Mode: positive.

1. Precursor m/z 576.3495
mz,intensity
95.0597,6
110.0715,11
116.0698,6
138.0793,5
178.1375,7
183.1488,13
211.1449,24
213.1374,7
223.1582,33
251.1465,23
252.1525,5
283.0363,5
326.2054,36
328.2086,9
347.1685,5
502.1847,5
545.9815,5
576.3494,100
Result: C28H46N7O6+; most likely C28H45N7O6 as [M+H]+. No structure assigned. Estimated probability 0.94. RT = 167 s.
Candidates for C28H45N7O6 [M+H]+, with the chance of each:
- CC(C)CC(NC(=O)C1CCCN1C(=O)C(CC(C)C)NC(=O)C(N)Cc1cnc[nH]1)C(=O)N1CCCC1C(=O)O (30%)
- CCC(C)C(NC(=O)C1CCCN1C(=O)C(NC(=O)C(N)Cc1cnc[nH]1)C(C)CC)C(=O)N1CCCC1C(=O)O (in silico) (4%)
- CCC(C)C(NC(=O)C(N)Cc1cnc[nH]1)C(=O)N1CCCC1C(=O)NC(CC(C)C)C(=O)N1CCCC1C(=O)O (in silico) (3%)
- none of these (63%)

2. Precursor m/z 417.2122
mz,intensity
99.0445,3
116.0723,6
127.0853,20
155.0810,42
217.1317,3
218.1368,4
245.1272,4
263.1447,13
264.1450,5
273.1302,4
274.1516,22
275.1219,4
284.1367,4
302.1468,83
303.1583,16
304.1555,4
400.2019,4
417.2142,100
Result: C21H29N4O5+; most likely C21H28N4O5 as [M+H]+. No structure assigned. Estimated probability 0.94. RT = 160 s.
Candidates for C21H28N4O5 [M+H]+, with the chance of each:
- NCC(=O)N1CCCC1C(=O)NC(Cc1ccccc1)C(=O)N1CCCC1C(=O)O (in silico) (16%)
- none of these (84%)

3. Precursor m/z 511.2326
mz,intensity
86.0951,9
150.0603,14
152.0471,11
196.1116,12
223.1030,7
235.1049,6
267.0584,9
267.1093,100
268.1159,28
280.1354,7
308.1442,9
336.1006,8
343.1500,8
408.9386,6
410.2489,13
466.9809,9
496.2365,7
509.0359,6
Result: The ion is C28H32N4NaO4+. This ion alone may not settle the call. Estimated probability 0.94. RT = 171 s

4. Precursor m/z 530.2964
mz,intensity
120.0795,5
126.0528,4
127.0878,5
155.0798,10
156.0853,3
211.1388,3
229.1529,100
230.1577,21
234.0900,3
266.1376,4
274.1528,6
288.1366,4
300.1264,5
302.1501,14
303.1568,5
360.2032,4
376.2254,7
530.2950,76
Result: C27H40N5O6+; most likely C27H39N5O6 as [M+H]+. No structure assigned. Estimated probability 0.95. RT = 191 s.
Candidates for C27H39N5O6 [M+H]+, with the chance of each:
- CCC(C)C(NC(=O)C1CCCN1C(=O)C(Cc1ccccc1)NC(=O)C1CCCN1C(=O)CN)C(=O)O (45%)
- CC(C)CC(NC(=O)C1CCCN1C(=O)C(Cc1ccccc1)NC(=O)C1CCCN1C(=O)CN)C(=O)O (14%)
- none of these (41%)

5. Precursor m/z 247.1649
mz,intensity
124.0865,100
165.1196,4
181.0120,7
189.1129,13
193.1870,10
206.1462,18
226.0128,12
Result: The ion is C12H19N6+. Estimated probability 0.92. RT = 396 s

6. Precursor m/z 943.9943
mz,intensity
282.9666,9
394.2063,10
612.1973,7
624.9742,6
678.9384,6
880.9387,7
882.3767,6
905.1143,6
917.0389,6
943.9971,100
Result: Not annotated. RT = 338 s

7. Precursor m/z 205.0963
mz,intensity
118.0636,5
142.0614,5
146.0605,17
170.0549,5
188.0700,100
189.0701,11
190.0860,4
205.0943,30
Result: The ion is C11H13N2O2+. Estimated probability 1.00. RT = 76 s

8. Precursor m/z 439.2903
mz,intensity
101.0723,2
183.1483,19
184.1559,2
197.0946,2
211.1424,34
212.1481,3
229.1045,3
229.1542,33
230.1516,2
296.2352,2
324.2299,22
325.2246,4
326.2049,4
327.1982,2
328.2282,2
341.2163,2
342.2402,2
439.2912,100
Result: C22H39N4O5+; most likely C22H38N4O5 as [M+H]+. No structure assigned. Likely class: Polypeptides. Estimated probability 0.95. RT = 176 s.
Candidates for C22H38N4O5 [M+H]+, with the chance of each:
- CCC(C)C(N)C(=O)N1CCCC1C(=O)NC(CC(C)C)C(=O)N1CCCC1C(=O)O (in silico) (7%)
- CC(C)CC(N)C(=O)N1CCCC1C(=O)NC(CC(C)C)C(=O)N1CCCC1C(=O)O (in silico) (6%)
- CCC(C)C(NC(=O)C1CCCN1C(=O)C(N)CC(C)C)C(=O)N1CCCC1C(=O)O (in silico) (4%)
- none of these (83%)

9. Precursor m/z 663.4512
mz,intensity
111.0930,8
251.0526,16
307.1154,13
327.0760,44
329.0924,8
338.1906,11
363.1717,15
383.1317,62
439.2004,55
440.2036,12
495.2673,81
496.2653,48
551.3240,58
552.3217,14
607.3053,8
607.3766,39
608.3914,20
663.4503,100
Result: C42H64O4P+; most likely C42H63O4P as [M+H]+. No structure assigned. Estimated probability 0.90. RT = 551 s.
Candidates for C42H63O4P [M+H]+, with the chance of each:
- Tris(2,4-di-tert-butylphenyl)phosphate, CC(C)(C)c1ccc(OP(=O)(Oc2ccc(C(C)(C)C)cc2C(C)(C)C)Oc2ccc(C(C)(C)C)cc2C(C)(C)C)c(C(C)(C)C)c1 (43%)
- none of these (57%)

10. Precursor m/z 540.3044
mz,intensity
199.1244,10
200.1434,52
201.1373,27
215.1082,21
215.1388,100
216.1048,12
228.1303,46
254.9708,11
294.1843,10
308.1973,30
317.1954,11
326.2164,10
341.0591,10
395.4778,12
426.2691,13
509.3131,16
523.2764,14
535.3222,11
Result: Formula only (level 4): C24H42N7O5P, [M+H]+. RT = 182 s

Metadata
Organism: Staphylococcus aureus
Mass spectrometer: maXis
Extract: ethyl acetate/methanol 50/50, SPE Oasis HLB
Clinical group: atopic dermatitis
Material: bacterial isolate extract
Title: Staphylococcus aureus with Solid Phase Extraction
Tags: metabolomics, LC-MS
